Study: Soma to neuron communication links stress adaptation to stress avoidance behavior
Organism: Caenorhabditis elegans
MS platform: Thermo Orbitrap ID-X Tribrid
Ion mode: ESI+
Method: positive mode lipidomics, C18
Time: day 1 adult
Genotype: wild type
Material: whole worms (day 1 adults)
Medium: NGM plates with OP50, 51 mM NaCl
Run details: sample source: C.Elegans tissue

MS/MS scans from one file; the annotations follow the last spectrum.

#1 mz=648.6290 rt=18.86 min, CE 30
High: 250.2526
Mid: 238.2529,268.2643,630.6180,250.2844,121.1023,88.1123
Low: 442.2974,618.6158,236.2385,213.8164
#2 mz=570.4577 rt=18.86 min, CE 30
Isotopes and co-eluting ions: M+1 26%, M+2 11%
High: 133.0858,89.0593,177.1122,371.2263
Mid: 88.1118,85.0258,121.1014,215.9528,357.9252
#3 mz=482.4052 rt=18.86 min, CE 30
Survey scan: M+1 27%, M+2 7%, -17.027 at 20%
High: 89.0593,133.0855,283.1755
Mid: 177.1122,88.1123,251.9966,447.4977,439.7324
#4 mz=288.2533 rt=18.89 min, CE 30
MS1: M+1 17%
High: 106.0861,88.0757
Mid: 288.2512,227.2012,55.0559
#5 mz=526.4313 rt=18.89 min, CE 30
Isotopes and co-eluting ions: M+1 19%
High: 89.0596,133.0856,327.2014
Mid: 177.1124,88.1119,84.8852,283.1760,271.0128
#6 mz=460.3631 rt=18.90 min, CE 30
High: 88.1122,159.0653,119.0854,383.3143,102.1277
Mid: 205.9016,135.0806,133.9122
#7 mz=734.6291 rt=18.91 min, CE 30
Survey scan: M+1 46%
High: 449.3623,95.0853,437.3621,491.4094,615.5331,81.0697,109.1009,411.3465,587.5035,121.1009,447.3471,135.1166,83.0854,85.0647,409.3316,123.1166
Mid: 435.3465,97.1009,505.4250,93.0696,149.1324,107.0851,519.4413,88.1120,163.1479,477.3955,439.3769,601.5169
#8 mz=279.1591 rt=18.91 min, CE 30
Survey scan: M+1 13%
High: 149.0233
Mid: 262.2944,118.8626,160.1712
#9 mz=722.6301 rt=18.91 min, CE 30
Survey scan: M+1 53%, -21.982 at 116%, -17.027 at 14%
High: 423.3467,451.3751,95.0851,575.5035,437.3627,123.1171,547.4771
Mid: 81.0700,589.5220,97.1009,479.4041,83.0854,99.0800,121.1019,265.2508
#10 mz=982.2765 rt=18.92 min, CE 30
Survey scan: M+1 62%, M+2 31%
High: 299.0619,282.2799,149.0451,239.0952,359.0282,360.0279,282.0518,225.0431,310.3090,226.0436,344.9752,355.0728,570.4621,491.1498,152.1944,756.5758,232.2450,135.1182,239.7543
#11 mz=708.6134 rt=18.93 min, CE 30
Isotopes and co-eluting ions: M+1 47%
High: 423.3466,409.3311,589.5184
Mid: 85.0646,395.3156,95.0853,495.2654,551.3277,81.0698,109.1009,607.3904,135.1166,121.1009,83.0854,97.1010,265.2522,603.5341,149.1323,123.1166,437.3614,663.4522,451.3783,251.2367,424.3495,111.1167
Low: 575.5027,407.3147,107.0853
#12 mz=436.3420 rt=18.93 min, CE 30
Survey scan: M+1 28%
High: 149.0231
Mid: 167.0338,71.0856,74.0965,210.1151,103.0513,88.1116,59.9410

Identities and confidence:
1 (648.6290): C42H82NO3+; most likely C42H81NO3 as [M+H]+. No structure assigned.
Annotated peaks: 88.1123 C5H14N+ | 238.2529 C16H32N+ | 250.2526 C17H32N+ | 630.6180 C42H80NO2+ (H2O lost)
2 (570.4577): Ion formula C29H64NO9+; adduct and structure open. Likely class: Organooxygen compounds.
Annotated peaks: 89.0593 C4H9O2+ | 121.1014 C9H13+ | 133.0858 C6H13O3+ | 177.1122 C8H17O4+ | 371.2263 C16H35O9+
3 (482.4052): C25H56NO7+; most likely C25H52O7 as [M+NH4]+. No structure assigned. Likely class: Organooxygen compounds.
Ranked candidates for C25H52O7 [M+NH4]+: CCCCCCCCCCCCCOCCOCCOCCOCCOCCOCCO, p=0.28 | CCCCCCCCCCCC(C)OCCOCCOCCOCCOCCOCCO (in silico), p=0.06 | something else, p=0.66
Annotated peaks: 283.1755 C12H27O7+
4 (288.2533): [M+H]+ of C16H33NO3: Lauryl diethanolamide, CCCCCCCCCCCC(=O)N(CCO)CCO, or an isomer much like it.
Ranked candidates for C16H33NO3 [M+H]+: Lauryl diethanolamide, CCCCCCCCCCCC(=O)N(CCO)CCO, p=0.16 | something else, p=0.84
Annotated peaks: 88.0757 C4H10NO+ | 106.0861 C4H12NO2+ | 288.2512 C16H34NO3+ precursor
5 (526.4313): C27H60NO8+; most likely C27H56O8 as [M+NH4]+. No structure assigned. Likely class: Organooxygen compounds.
Ranked candidates for C27H56O8 [M+NH4]+: CCCCCCCCCCCCCOCCOCCOCCOCCOCCOCCOCCO, p=0.19 | CCCCCCCCCCCC(C)OCCOCCOCCOCCOCCOCCOCCO (in silico), p=0.10 | something else, p=0.71
Annotated peaks: 327.2014 C14H31O8+
6 (460.3631): Ion formula C25H50NO6+; adduct and structure open.
Annotated peaks: 119.0854 C9H11+ | 135.0806 C9H11O+ | 159.0653 C7H11O4+ | 383.3143 C23H43O4+ (C2H7NO2 lost)
7 (734.6291): Ion formula C45H84NO6+; adduct and structure open. Likely class: Glycerolipids.
Annotated peaks: 81.0697 C6H9+ | 83.0854 C6H11+ | 85.0647 C5H9O+ | 93.0696 C7H9+ | 95.0853 C7H11+ | 97.1009 C7H13+ | 107.0851 C8H11+ | 109.1009 C8H13+ | 121.1009 C9H13+ | 123.1166 C9H15+ | 135.1166 C10H15+ | 149.1324 C11H17+ | 163.1479 C12H19+ | 409.3316 C25H45O4+ | 411.3465 C25H47O4+ | 435.3465 C27H47O4+ | 437.3621 C27H49O4+ | 439.3769 C27H51O4+ | 447.3471 C28H47O4+ | 449.3623 C28H49O4+ | 491.4094 C31H55O4+ | 505.4250 C32H57O4+ | 519.4413 C33H59O4+ | 587.5035 C38H67O4+ | 601.5169 C39H69O4+ | 615.5331 C40H71O4+
8 (279.1591): Ion formula C16H23O4+; adduct and structure open.
Ranked candidates for C16H22O4 [M+H]+: Dibutyl phthalate, CCCCOC(=O)c1ccccc1C(=O)OCCCC, p=0.26 | Octyl hydrogen phthalate, CCCCCCCCOC(=O)c1ccccc1C(=O)O, p=0.05 | Diisobutyl phthalate, CC(C)COC(=O)c1ccccc1C(=O)OCC(C)C, p=0.05 | MEHP, CCCCC(CC)COC(=O)c1ccccc1C(=O)O, p=0.04 | something else, p=0.60
Annotated peaks: 149.0233 C8H5O3+
9 (722.6301): Ion formula C44H84NO6+; adduct and structure open. Likely class: Glycerolipids.
Annotated peaks: 81.0700 C6H9+ | 83.0854 C6H11+ | 95.0851 C7H11+ | 97.1009 C7H13+ | 99.0800 C6H11O+ | 121.1019 C9H13+ | 123.1171 C9H15+ | 423.3467 C26H47O4+ | 437.3627 C27H49O4+ | 575.5035 C37H67O4+ | 589.5220 C41H67NO+•
10 (982.2765): No confident match or formula.
11 (708.6134): Lipid: TG 40:2 (C43H78O6, [M+NH4]+).
Annotated peaks: 81.0698 C6H9+ | 83.0854 C6H11+ | 85.0646 C5H9O+ | 95.0853 C7H11+ | 97.1010 C7H13+ | 107.0853 C8H11+ | 109.1009 C8H13+ | 111.1167 C8H15+ | 121.1009 C9H13+ | 123.1166 C9H15+ | 135.1166 C10H15+ | 149.1323 C11H17+ | 251.2367 C17H31O+ | 265.2522 C18H33O+ | 395.3156 C24H43O4+ | 407.3147 C25H43O4+ | 409.3311 C25H45O4+ | 423.3466 C26H47O4+ | 437.3614 C27H49O4+ | 451.3783 C28H51O4+ | 575.5027 C37H67O4+ | 589.5184 C38H69O4+ | 603.5341 C39H71O4+
12 (436.3420): C26H46NO4+; most likely C26H42O4 as [M+NH4]+. No structure assigned. Likely class: Benzene and substituted derivatives.
Annotated peaks: 71.0856 C5H11+ | 149.0231 C8H5O3+ | 167.0338 C8H7O4+
